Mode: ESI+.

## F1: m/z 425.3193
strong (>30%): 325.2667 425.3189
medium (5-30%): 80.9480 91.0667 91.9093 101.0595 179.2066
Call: No annotation. It comes off at 447 s.

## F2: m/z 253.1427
strong (>30%): 225.1485 [C13H21O3+ (loss of CO)] 253.1433 [C14H21O4+ precursor]
medium (5-30%): 81.0338 [C5H5O+] 109.0285 [C6H5O2+]
weak (<5%): 57.0705 82.1080 95.0854 [C7H11+] 107.0487 111.0440 113.0595 123.0806 161.0590 165.0546 226.1517
Call: Ion C14H21O4+, likely [M+H]+ of C14H20O4; structure open. (p = 0.92). It comes off at 321 s.
Structure candidates for C14H20O4 [M+H]+, most likely first: CCCCCCCc1cc(OC)c(C=O)c(=O)o1 (in silico) (8%) | 3,5-ditert-butyl-4-hydroxy-6-oxopyran-2-carbaldehyde, CC(C)(C)c1c(C=O)oc(=O)c(C(C)(C)C)c1O (4%) | something else (88%)

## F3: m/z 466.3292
strong (>30%): 294.3152 [C20H40N+] 312.3251 [C20H42NO+]
medium (5-30%): 57.0704 [C4H9+] 84.0807 [C5H10N+] 155.0105 [C3H8O5P+] 295.3187 448.3173 [C23H47NO5P+ (loss of H2O)] 466.3285 [C23H49NO6P+ precursor]
weak (<5%): 71.0861 89.0594 156.0746 313.3298 392.2914 459.9860
Call: Ion C23H49NO6P+, likely [M+H]+ of C23H48NO6P; structure open. (p = 0.96). It comes off at 422 s.
Structure candidates for C23H48NO6P [M+H]+, most likely first: CCCCCCCCC=CCCCCCCCCNCCOP(=O)(O)OCC(O)CO (in silico) (9%) | something else (91%)

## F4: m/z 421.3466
strong (>30%): 173.1328 [C13H17+] 217.1586 [C15H21O+]
medium (5-30%): 95.0855 [C7H11+] 109.1010 [C8H13+] 121.1011 [C9H13+] 175.1480 [C13H19+] 191.1796 [C14H23+] 199.1470 421.3445 [C30H45O+ precursor]
weak (<5%): 107.0852 135.1170 159.1167 189.1626 218.1633
Call: Composition C30H45O+; not identified further. (p = 0.99). It comes off at 560 s.

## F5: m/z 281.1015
strong (>30%): 109.0285 [C6H5O2+] 139.0390 [C7H7O3+] 141.0544 [C7H9O3+] 281.1011 [C14H17O6+ precursor]
medium (5-30%): 71.0494 [C4H7O+] 81.0336 [C5H5O+] 105.0701 [C8H9+] 109.1012 [C8H13+] 111.0441 [C6H7O2+] 124.0520 161.0597 [C10H9O2+] 179.0707 [C10H11O3+] 189.0547 [C11H9O3+ (loss of C3H8O3)] 249.0756 [C13H13O5+ (loss of CH4O)]
Call: Ion formula probably C14H17O6+. (p = 0.56). It comes off at 316 s.

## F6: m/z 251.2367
strong (>30%): 57.0340 [C3H5O+] 67.0546 [C5H7+] 81.0701 [C6H9+] 95.0856 [C7H11+] 109.1016 [C8H13+] 169.1587 [C11H21O+ (loss of C6H10)] 251.2368 [C17H31O+ precursor]
medium (5-30%): 57.0703 [C4H9+] 69.0703 [C5H9+] 71.0859 [C5H11+] 83.0858 [C6H11+] 93.0700 [C7H9+] 121.1011 [C9H13+] 151.1484 [C11H19+]
Call: Composition C17H31O+; not identified further. Class: Organooxygen compounds. (p = 1.00). It comes off at 412 s.

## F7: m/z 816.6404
strong (>30%): 89.0597 [C4H9O2+] 133.0859 [C6H13O3+]
medium (5-30%): 57.0703 [C4H9+] 71.0858 [C5H11+] 85.1014 [C6H13+] 87.0441 [C4H7O2+] 117.0912 [C6H13O2+] 177.1120 [C8H17O4+]
weak (<5%): 73.0651 [C4H9O+] 97.1010 [C7H13+] 99.1172 195.7834 278.8301 447.3461
Call: Ion C42H90NO13+, likely [M+NH4]+ of C42H86O13; structure open. Class: Organooxygen compounds. (p = 0.98). It comes off at 544 s.
Structure candidates for C42H86O13 [M+NH4]+, most likely first: CCCCCCCCCCCCCCCCCCOCCOCCOCCOCCOCCOCCOCCOCCOCCOCCOCCOCCO (49%) | something else (51%)

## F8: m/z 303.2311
strong (>30%): 113.0594 [C6H9O2+] 303.2307 [C20H31O2+ precursor]
medium (5-30%): 81.0701 [C6H9+] 85.0283 [C4H5O2+] 93.0697 [C7H9+] 95.0856 [C7H11+] 97.0281 [C5H5O2+] 105.0700 [C8H9+] 109.0283 [C6H5O2+] 117.0700 [C9H9+] 119.0854 [C9H11+] 121.1004 [C9H13+] 131.0851 [C10H11+] 133.1015 [C10H13+]
Call: Composition C20H31O2+; not identified further. (p = 0.99). It comes off at 292 s.

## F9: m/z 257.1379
strong (>30%): 59.0496 [C3H7O+] 141.0548 [C7H9O3+] 185.0812 [C9H13O4+ (loss of C4H8O)] 257.1385 [C13H21O5+ precursor]
medium (5-30%): 73.0650 [C4H9O+] 81.0336 [C5H5O+] 83.0494 [C5H7O+] 109.0284 [C6H5O2+] 111.0440 [C6H7O2+] 116.9188 125.0233 [C6H5O3+] 125.0596 [C7H9O2+] 139.0393 [C7H7O3+] 167.0706 [C9H11O3+ (loss of C4H10O2)]
Call: Best formula C13H20O5 as [M+H]+; not identified further. It comes off at 404 s.

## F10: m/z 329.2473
strong (>30%): 329.2474 [C22H33O2+ precursor]
medium (5-30%): 81.0701 [C6H9+] 93.0702 [C7H9+] 107.0855 [C8H11+] 121.1012 [C9H13+] 133.1011 [C10H13+] 135.1167 [C10H15+] 147.1168 [C11H15+] 159.1174 [C12H15+] 161.1329 [C12H17+] 163.1483 [C12H19+] 173.1327 [C13H17+] 175.1482 [C13H19+] 269.2254 [C20H29+ (loss of C2H4O2)]
Call: Composition C22H33O2+; not identified further. (p = 1.00). It comes off at 464 s.

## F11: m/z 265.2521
strong (>30%): 69.0702 [C5H9+] 81.0700 [C6H9+] 83.0855 [C6H11+] 95.0857 [C7H11+] 97.1012 [C7H13+] 109.1014 [C8H13+] 135.1166 [C10H15+] 247.2423 [C18H31+ (loss of H2O)] 265.2526 [C18H33O+ precursor]
medium (5-30%): 67.0545 [C5H7+] 121.1012 [C9H13+] 123.1167 [C9H15+] 149.1323 [C11H17+] 163.1485 [C12H19+]
Call: Lipid FA 18:1 (C18H34O2, [M+H-H2O]+), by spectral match. Double-bond position and branching are not determined. It comes off at 502 s.

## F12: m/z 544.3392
strong (>30%): 104.1070 [C5H14NO+] 184.0733 [C5H15NO4P+]
medium (5-30%): 60.0812 [C3H10N+] 86.0967 [C5H12N+] 124.9999 [C2H6O4P+]
weak (<5%): 89.0596 258.1107 391.4498 475.4174 526.3315 544.3392 [C28H51NO7P+ precursor]
Call: LPC 20:4, C28H50NO7P, [M+H]+; lysophosphatidylcholine by its class-specific fragments. The chain is known only by its carbons and double bonds. It comes off at 364 s.

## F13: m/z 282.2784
strong (>30%): 282.2785 [C18H36NO+ precursor]
medium (5-30%): 57.0704 [C4H9+] 67.0545 [C5H7+] 69.0702 [C5H9+] 71.0857 [C5H11+] 81.0700 [C6H9+] 83.0857 [C6H11+] 85.1011 [C6H13+] 95.0854 [C7H11+] 97.1012 [C7H13+] 107.0853 [C8H11+] 109.1011 [C8H13+] 123.1167 [C9H15+] 252.2681 [C17H34N+ (loss of CH2O)]
Call: Composition C18H36NO+; not identified further. May be an in-source fragment. (p = 1.00). It comes off at 357 s.

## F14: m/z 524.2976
strong (>30%): 88.0394 [C3H6NO2+] 106.0499 [C3H8NO3+] 339.2897 [C21H39O3+]
medium (5-30%): 60.0447 69.0701 83.0856 97.1013 98.9842 [H4O4P+] 135.1167 155.0105 [C3H8O5P+] 265.2524 [C18H33O+] 340.2943 352.2833 [C21H38NO3+]
weak (<5%): 173.0209 [C3H10O6P+]
Call: Tentative: LPS 18:1 (C24H46NO9P, [M+H]+). Double-bond position and branching are not determined. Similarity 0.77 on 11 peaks. It comes off at 377 s.

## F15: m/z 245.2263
strong (>30%): 119.0856 [C9H11+] 133.1014 [C10H13+] 245.2262 [C18H29+ precursor]
medium (5-30%): 67.0545 [C5H7+] 91.0542 [C7H7+] 93.0699 [C7H9+] 95.0856 [C7H11+] 105.0697 [C8H9+] 109.1013 [C8H13+] 121.1015 [C9H13+] 147.1166 [C11H15+ (loss of C7H14)] 149.1336 161.1329 [C12H17+ (loss of C6H12)] 175.1477 [C13H19+ (loss of C5H10)]
Call: Composition C18H29+; not identified further. (p = 1.00). It comes off at 430 s.
Structure candidates for C18H30O [M+H-H2O]+, most likely first: octadeca-7,9,12,15-tetraen-6-ol, CCC=CCC=CCC=CC=CC(O)CCCCC (25%) | octadeca-3,6,10,12-tetraen-9-ol, CCC=CCC=CCC(O)C=CC=CCCCCC (6%) | octadeca-4,6,9,12-tetraen-3-ol, CCCCCC=CCC=CCC=CC=CC(O)CC (4%) | something else (65%)

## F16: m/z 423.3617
strong (>30%): 423.3637 [C30H47O+ precursor]
medium (5-30%): 95.0856 [C7H11+] 107.0858 [C8H11+] 109.1008 [C8H13+] 121.1013 [C9H13+] 133.1005 [C10H13+] 135.1167 [C10H15+] 149.1328 [C11H17+] 189.1638 [C14H21+] 245.1891 [C17H25O+] 261.2429
weak (<5%): 67.9061
Call: Composition C30H47O+; not identified further. (p = 1.00). It comes off at 562 s.

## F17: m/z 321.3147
strong (>30%): 69.0702 [C5H9+] 81.0700 [C6H9+] 83.0857 [C6H11+] 95.0855 [C7H11+] 97.1012 [C7H13+] 109.1012 [C8H13+] 303.3031 321.3151 [C22H41O+ precursor]
medium (5-30%): 55.0549 [C4H7+] 57.0704 [C4H9+] 67.0546 [C5H7+] 111.1166 [C8H15+] 121.1009 [C9H13+] 135.1166 [C10H15+]
Call: Composition C22H41O+; not identified further. (p = 1.00). It comes off at 495 s.

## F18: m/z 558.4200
strong (>30%): 71.0857 [C5H11+] 89.0598 [C4H9O2+] 133.0856 [C6H13O3+]
medium (5-30%): 57.0703 [C4H9+] 68.0814 85.1014 [C6H13+] 91.9122 99.0436 [C5H7O2+] 151.8356 155.0703 [C8H11O3+] 156.0737 258.8053 342.8290
Call: Ion C27H60NO10+, likely [M+NH4]+ of C27H56O10; structure open. (p = 0.92). It comes off at 350 s.
Structure candidates for C27H56O10 [M+NH4]+, most likely first: CCCCCCCCCOCCOCCOCCOCCOCCOCCOCCOCCOCCO (46%) | something else (54%)

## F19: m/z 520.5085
strong (>30%): 264.2682 [C18H34N+]
medium (5-30%): 91.9134 177.0544 252.2686 [C17H34N+] 265.2698
weak (<5%): 57.0703 [C4H9+] 82.0654 243.2896 282.2781 [C18H36NO+]
Call: Lipid: Cer 18:1;O2/16:0 (C34H67NO3, [M+H-H2O]+). It comes off at 631 s.

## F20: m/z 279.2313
strong (>30%): 67.0546 [C5H7+] 81.0700 [C6H9+] 95.0854 [C7H11+] 109.1012 [C8H13+] 123.1168 [C9H15+] 137.0965 279.2302 [C18H31O2+ precursor]
medium (5-30%): 69.0702 [C5H9+] 80.9482 93.0699 [C7H9+] 107.0857 119.0852 121.1012 [C9H13+] 173.1330
Call: Tentative: FA 18:3 (C18H30O2, [M+H]+). The chain is known only by its carbons and double bonds. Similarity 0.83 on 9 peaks. It comes off at 373 s.

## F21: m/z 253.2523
strong (>30%): 57.0704 [C4H9+] 67.0546 [C5H7+] 71.0859 [C5H11+] 81.0701 [C6H9+] 95.0856 [C7H11+] 123.1171 [C9H15+] 141.1273 [C9H17O+]
medium (5-30%): 69.0703 [C5H9+] 83.0858 [C6H11+] 97.1013 [C7H13+] 109.1013 [C8H13+] 111.1168 [C8H15+] 137.1328 [C10H17+] 253.2533 [C17H33O+ precursor]
Call: Composition C17H33O+; not identified further. Class: Fatty Acyls. (p = 1.00). It comes off at 429 s.

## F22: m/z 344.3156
strong (>30%): 60.0449 [C2H6NO+] 95.0856 [C7H11+] 266.2841 [C18H36N+ (loss of C2H6O3)] 284.2935 [C18H38NO+ (loss of C2H4O2)] 326.3053 [C20H40NO2+ (loss of H2O)]
medium (5-30%): 57.0702 [C4H9+] 67.0546 [C5H7+] 81.0701 [C6H9+] 83.0856 [C6H11+] 109.1012 [C8H13+] 265.2526 [C18H33O+ (loss of C2H9NO2)] 282.2797 [C18H36NO+ (loss of C2H6O2)] 300.2896 [C18H38NO2+ (loss of C2H4O)] 327.3097
Call: Lipid Cer 20:0;O2 (C20H41NO3, [M+H]+); chains and positions are not fixed. (p = 0.91). It comes off at 423 s.

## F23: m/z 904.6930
strong (>30%): 89.0597 [C4H9O2+] 133.0860 [C6H13O3+]
medium (5-30%): 57.0704 [C4H9+] 71.0859 [C5H11+] 85.1012 [C6H13+] 87.0441 [C4H7O2+] 103.0391 [C4H7O3+] 177.1117 [C8H17O4+] 183.9507 586.2267
weak (<5%): 63.0467 99.1163 [C7H15+] 117.0908 [C6H13O2+] 149.0871
Call: Ion C46H98NO15+, likely [M+NH4]+ of C46H94O15; structure open. Class: Organooxygen compounds. (p = 0.91). It comes off at 541 s.
Structure candidates for C46H94O15 [M+NH4]+, most likely first: CCCCCCCCCCCCCCCCCCOCCOCCOCCOCCOCCOCCOCCOCCOCCOCCOCCOCCOCCOCCO (49%) | something else (51%)

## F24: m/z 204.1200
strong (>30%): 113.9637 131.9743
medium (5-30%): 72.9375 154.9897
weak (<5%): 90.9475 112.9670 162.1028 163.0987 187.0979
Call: Unknown. It comes off at 525 s.

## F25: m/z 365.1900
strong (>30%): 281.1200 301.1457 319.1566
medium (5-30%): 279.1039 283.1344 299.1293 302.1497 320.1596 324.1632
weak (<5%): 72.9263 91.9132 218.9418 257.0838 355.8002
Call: Not annotated. It comes off at 452 s.

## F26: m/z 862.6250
strong (>30%): 264.2682 [C18H34N+]
medium (5-30%): 252.2703 282.2781 [C18H36NO+] 520.5084 [C34H66NO2+]
weak (<5%): 91.9113 241.7440 265.2725 483.4500
Call: Hex2Cer 18:1;O2/16:0, C46H87NO13, [M+H]+ (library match). Double-bond positions are not determined. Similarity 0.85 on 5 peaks. It comes off at 562 s.

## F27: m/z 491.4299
strong (>30%): 89.0597 133.0861
medium (5-30%): 57.0703 [C4H9+] 71.0859 [C5H11+] 85.1012 [C6H13+] 91.9106 177.1127 231.0998 334.3311 412.7813
weak (<5%): 109.1010 [C8H13+] 248.1322 297.2469
Call: Ion C28H59O6+, likely [M+H]+ of C28H58O6; structure open. (p = 0.96). It comes off at 554 s.
Structure candidates for C28H58O6 [M+H]+, most likely first: 2-[2-[2-[2-(2-octadecoxyethoxy)ethoxy]ethoxy]ethoxy]ethanol, CCCCCCCCCCCCCCCCCCOCCOCCOCCOCCOCCO (30%) | CCCCCCC(C)CCCCCCCCCCOCCOCCOCCOCCOCCO (in silico) (3%) | something else (67%)

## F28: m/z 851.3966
strong (>30%): 437.1935 [C24H30NaO6+]
medium (5-30%): 99.0439 [C5H7O2+] 141.0544 [C7H9O3+] 155.0700 [C8H11O3+] 438.1978
weak (<5%): 81.0335 [C5H5O+] 91.0766 161.0844 407.3541 572.5807
Call: Composition C48H60NaO12+; not identified further. (p = 0.92). It comes off at 334 s.

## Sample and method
Organism or sample type: Homo sapiens
Acquired on: Q Exactive
Study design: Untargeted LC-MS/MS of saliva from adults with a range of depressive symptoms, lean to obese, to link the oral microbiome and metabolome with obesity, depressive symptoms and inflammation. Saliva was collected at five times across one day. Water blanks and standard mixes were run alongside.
Extract: 80% methanol
Time: waking
Material: saliva
Dataset: SEED - Saliva Dataset
